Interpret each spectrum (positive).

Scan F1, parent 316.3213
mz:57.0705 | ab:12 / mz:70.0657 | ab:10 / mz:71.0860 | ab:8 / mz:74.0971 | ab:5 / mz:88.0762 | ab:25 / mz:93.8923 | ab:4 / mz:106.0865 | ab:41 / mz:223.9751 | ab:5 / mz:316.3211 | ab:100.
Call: Ion formula C19H42NO2+; adduct and structure open. Retention time: 8.4 min.
Annotated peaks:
  57.0705 = C4H9+
  71.0860 = C5H11+
  316.3211 = precursor

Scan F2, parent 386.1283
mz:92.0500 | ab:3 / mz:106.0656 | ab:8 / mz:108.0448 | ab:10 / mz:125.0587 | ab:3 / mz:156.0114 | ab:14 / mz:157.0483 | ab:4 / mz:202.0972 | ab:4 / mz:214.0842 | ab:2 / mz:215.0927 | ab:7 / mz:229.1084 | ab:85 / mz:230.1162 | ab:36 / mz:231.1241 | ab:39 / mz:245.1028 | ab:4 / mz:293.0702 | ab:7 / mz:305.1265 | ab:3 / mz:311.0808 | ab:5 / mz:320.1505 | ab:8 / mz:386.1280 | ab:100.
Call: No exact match. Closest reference: Sulfapyrazole, Cc1cc(NS(=O)(=O)c2ccc(N)cc2)n(-c2ccccc2)n1 ([M+H]+ 329.1067), shifted by +57.0215 (+C2H3NO). That gives C18H19N5O3S ([M+H]+). The formula is firmer than the structure. Retention time: 8.6 min.
Annotated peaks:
  92.0500 = C6H6N+
  106.0656 = C7H8N+
  108.0448 = C6H6NO+
  156.0114 = C6H6NO2S+
  202.0972 = C11H12N3O+ loss of C7H8N2O2S
  215.0927 = C11H11N4O+ loss of C7H9NO2S
  229.1084 = C12H13N4O+ loss of C6H7NO2S
  230.1162 = C12H14N4O+•
  231.1241 = C12H15N4O+ loss of C6H5NO2S
  293.0702 = C12H13N4O3S+ loss of C6H7N
  386.1280 = precursor

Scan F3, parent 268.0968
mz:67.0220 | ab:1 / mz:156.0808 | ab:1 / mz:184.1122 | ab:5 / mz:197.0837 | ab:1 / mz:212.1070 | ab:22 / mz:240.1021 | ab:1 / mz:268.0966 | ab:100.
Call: Ion formula C16H14NO3+; adduct and structure open. Class: Coumarins and derivatives. Retention time: 9.2 min.
Annotated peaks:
  184.1122 = C13H14N+ loss of C3O3
  212.1070 = C14H14NO+ loss of C2O2
  240.1021 = C15H14NO2+ loss of CO
  268.0966 = precursor

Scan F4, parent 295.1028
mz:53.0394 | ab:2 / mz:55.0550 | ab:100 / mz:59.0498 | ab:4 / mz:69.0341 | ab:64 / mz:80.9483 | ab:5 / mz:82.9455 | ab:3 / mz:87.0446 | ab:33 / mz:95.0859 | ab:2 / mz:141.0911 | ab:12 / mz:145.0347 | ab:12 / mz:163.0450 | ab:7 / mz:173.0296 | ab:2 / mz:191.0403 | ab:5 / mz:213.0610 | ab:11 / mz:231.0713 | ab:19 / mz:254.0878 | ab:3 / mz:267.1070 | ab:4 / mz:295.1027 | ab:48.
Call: Ion C11H19O9+; neutral C11H18O9, RDBE 3; structure open. Retention time: 9.4 min.
Annotated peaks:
  55.0550 = C4H7+
  59.0498 = C3H7O+
  69.0341 = C4H5O+
  87.0446 = C4H7O2+
  141.0911 = C8H13O2+ loss of C3H6O7
  213.0610 = C6H13O8+ loss of C5H6O
  231.0713 = C6H15O9+ loss of C5H4
  295.1027 = precursor

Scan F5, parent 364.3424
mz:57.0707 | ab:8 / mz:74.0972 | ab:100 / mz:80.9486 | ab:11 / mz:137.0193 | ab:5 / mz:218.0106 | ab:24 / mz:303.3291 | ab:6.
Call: Unassigned. Retention time: 10.0 min.

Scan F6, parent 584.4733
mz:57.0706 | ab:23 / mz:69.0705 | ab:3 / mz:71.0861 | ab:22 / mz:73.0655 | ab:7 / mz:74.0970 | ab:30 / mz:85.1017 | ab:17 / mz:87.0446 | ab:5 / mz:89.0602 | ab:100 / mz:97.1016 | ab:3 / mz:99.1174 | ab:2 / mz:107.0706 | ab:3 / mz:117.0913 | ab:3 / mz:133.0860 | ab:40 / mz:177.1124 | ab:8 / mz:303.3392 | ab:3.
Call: Ion formula C30H66NO9+; adduct and structure open. Class: Organooxygen compounds. Retention time: 10.9 min.
Annotated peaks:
  57.0706 = C4H9+
  71.0861 = C5H11+
  73.0655 = C4H9O+
  85.1017 = C6H13+
  87.0446 = C4H7O2+
  89.0602 = C4H9O2+
  133.0860 = C6H13O3+
  177.1124 = C8H17O4+

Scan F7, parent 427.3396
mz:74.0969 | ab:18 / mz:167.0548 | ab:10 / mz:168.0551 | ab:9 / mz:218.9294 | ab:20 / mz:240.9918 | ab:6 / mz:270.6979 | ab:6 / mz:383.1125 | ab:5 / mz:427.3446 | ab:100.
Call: Unknown. Retention time: 11.1 min.

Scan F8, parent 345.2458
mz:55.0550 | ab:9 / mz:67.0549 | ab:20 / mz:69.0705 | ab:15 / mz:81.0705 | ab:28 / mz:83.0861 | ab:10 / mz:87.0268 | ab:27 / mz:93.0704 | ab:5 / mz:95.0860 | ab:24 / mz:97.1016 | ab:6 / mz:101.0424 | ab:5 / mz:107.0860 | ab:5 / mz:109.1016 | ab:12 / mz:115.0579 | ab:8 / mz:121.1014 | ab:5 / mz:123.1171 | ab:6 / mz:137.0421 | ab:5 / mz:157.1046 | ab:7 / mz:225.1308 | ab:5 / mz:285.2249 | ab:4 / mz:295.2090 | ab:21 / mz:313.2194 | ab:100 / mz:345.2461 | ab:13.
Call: Precursor ion composition C19H37O3S+; no structure assigned. Retention time: 11.4 min.
Annotated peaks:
  55.0550 = C4H7+
  67.0549 = C5H7+
  69.0705 = C5H9+
  81.0705 = C6H9+
  83.0861 = C6H11+
  87.0268 = C4H7S+
  93.0704 = C7H9+
  95.0860 = C7H11+
  97.1016 = C7H13+
  101.0424 = C5H9S+
  107.0860 = C8H11+
  109.1016 = C8H13+
  115.0579 = C6H11S+
  121.1014 = C9H13+
  123.1171 = C9H15+
  137.0421 = C8H9S+
  157.1046 = C9H17S+ loss of C10H20O3
  285.2249 = C17H33OS+ loss of C2H4O2
  295.2090 = C18H31OS+ loss of CH6O2
  313.2194 = C18H33O2S+ loss of CH4O
  345.2461 = precursor

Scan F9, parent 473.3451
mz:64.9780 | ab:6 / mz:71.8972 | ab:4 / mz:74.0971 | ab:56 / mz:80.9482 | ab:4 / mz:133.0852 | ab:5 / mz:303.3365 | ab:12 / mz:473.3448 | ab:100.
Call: Unassigned. Retention time: 12.0 min.

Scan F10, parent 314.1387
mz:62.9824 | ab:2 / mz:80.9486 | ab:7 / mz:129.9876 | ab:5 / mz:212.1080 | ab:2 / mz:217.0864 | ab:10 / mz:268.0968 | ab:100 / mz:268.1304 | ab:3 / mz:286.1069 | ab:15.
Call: Coumarin 314, CCOC(=O)c1cc2cc3c4c(c2oc1=O)CCCN4CCC3 or a close isomer (C18H19NO4, [M+H]+). Retention time: 12.1 min.
Annotated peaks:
  217.0864 = C13H13O3+ loss of C5H7NO
  268.0968 = C16H14NO3+ loss of C2H6O
Chance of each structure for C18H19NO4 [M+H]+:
  Coumarin 314, CCOC(=O)c1cc2cc3c4c(c2oc1=O)CCCN4CCC3 44%
  none of these 56%

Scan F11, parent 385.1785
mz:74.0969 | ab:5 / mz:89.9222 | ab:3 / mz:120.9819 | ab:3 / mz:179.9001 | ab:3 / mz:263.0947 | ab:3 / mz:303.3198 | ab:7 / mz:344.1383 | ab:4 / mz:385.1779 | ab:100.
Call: No annotation. Retention time: 12.7 min.

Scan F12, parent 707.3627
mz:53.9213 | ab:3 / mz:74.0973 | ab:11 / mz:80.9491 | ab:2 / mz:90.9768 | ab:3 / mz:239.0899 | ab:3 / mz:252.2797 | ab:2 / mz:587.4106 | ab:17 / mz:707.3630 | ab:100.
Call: Unknown. Retention time: 13.0 min.

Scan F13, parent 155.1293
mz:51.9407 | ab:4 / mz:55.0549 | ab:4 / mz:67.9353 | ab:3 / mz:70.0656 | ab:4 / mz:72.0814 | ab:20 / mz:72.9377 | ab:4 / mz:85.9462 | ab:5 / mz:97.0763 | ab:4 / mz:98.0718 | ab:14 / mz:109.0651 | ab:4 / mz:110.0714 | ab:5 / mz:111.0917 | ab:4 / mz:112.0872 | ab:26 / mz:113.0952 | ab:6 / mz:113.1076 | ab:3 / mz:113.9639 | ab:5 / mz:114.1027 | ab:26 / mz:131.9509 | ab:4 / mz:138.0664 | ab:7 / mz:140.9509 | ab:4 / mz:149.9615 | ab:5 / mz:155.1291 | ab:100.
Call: Ion formula C7H15N4+; adduct and structure open. Retention time: 14.3 min.
Annotated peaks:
  55.0549 = C4H7+ loss of C3H8N4
  70.0656 = C4H8N+ loss of C3H7N3
  72.0814 = C4H10N+ loss of C3H5N3
  97.0763 = C5H9N2+ loss of C2H6N2
  98.0718 = C4H8N3+ loss of C3H7N
  110.0714 = C5H8N3+ loss of C2H7N
  111.0917 = C6H11N2+ loss of CH4N2
  112.0872 = C5H10N3+ loss of C2H5N
  113.1076 = C6H13N2+ loss of CH2N2
  114.1027 = C5H12N3+ loss of C2H3N
  155.1291 = precursor

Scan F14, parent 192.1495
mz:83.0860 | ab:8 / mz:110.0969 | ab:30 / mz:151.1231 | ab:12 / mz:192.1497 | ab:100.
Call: Ion formula C11H18N3+; adduct and structure open. Retention time: 14.8 min.
Annotated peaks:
  83.0860 = C6H11+ loss of C5H7N3
  110.0969 = C7H12N+ loss of C4H6N2
  151.1231 = C9H15N2+ loss of C2H3N
  192.1497 = precursor

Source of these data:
Acquired on: Q Exactive HF
Study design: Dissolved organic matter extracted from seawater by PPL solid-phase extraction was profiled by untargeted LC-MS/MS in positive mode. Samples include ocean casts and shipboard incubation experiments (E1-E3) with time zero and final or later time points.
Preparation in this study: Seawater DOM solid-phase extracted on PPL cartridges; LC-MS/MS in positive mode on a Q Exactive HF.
Method: LC-MS/MS positive mode, Q Exactive HF
Run type: pooled QC
Dataset: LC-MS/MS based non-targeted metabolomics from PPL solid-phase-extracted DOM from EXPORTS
Tags: DOM, LC-MS/MS
MassIVE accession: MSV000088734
